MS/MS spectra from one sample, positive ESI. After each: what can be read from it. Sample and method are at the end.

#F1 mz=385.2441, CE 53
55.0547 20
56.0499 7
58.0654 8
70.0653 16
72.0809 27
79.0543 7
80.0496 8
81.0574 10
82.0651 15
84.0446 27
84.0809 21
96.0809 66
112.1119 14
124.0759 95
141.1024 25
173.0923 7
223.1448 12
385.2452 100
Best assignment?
Formula C18H32N4O5 ([M+H]+), rings plus double bonds: 5. No structure assigned. It comes off at 2.6 min.

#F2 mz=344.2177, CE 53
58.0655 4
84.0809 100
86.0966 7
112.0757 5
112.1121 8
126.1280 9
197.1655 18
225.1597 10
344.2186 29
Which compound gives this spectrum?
Best formula C16H29N3O5 as [M+H]+; not identified further. It comes off at 2.6 min.

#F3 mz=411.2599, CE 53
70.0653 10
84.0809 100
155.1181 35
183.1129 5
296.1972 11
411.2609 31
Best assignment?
Formula only (level 4): C20H34N4O5, [M+H]+. It comes off at 2.6 min.

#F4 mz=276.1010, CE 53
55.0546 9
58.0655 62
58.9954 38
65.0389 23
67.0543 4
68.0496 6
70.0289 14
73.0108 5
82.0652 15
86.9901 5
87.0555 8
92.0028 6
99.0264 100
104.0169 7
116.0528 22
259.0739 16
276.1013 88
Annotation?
C10H18N3O4S+; most likely C10H17N3O4S as [M+H]+. No structure assigned. It comes off at 2.6 min.
Chance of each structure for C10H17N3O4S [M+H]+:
0.17 CC1(C)NC(C(=O)NC(CC(N)=O)C(=O)O)CS1 (in silico)
0.83 not listed

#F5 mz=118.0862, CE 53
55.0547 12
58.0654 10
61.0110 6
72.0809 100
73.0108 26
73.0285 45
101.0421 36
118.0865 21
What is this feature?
Composition C5H12NO2+; not identified further. It comes off at 2.8 min.

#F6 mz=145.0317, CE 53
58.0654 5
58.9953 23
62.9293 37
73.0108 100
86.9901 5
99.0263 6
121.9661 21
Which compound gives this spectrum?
Composition C6H9O2S+; not identified further. This ion alone may not settle the call. It comes off at 2.8 min.

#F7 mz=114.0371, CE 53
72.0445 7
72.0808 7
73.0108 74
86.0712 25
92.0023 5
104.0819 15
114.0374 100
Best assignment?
Composition C5H8NS+; not identified further. It comes off at 2.9 min.

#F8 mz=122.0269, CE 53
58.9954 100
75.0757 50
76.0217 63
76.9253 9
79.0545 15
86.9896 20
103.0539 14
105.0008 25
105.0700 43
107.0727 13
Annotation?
C3H7NO2S, seen as [M+H]+; assigned to Cysteine, NC(CS)C(=O)O. It comes off at 2.9 min.
Chance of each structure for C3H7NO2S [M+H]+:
0.97 Cysteine, NC(CS)C(=O)O
0.03 not listed

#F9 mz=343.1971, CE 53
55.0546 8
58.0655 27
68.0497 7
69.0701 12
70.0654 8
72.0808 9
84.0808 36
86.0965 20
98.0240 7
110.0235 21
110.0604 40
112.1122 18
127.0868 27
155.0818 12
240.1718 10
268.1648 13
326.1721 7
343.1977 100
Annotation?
Formula only (level 4): C15H26N4O5, [M+H]+. It comes off at 3.0 min.

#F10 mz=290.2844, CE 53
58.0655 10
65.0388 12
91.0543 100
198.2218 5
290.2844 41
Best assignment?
Composition C20H36N+; not identified further. Likely class: Benzene and substituted derivatives. It comes off at 3.2 min.

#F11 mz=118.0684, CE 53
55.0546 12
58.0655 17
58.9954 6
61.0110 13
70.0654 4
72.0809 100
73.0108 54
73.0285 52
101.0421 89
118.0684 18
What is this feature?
C5H12NS+; most likely C5H11NS as [M+H]+. No structure assigned. It comes off at 3.4 min.

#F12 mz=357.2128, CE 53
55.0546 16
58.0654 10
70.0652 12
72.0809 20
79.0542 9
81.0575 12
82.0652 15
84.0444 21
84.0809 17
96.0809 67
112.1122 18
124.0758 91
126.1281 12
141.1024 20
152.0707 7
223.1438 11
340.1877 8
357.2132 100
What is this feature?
Ion C16H29N4O5+; neutral C16H28N4O5, RDBE 5; structure open. It comes off at 3.5 min.

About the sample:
Organism: Mus musculus
Mass spectrometer: Thermo Q Exactive Orbitrap
Study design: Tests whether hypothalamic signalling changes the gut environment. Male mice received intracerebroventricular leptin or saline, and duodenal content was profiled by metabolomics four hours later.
This injection: treatment: intracerebroventricular leptin; dose: 3 µg per mouse; material: duodenum intestinal content; time: 4 h after injection; treatment group: Leptin
Data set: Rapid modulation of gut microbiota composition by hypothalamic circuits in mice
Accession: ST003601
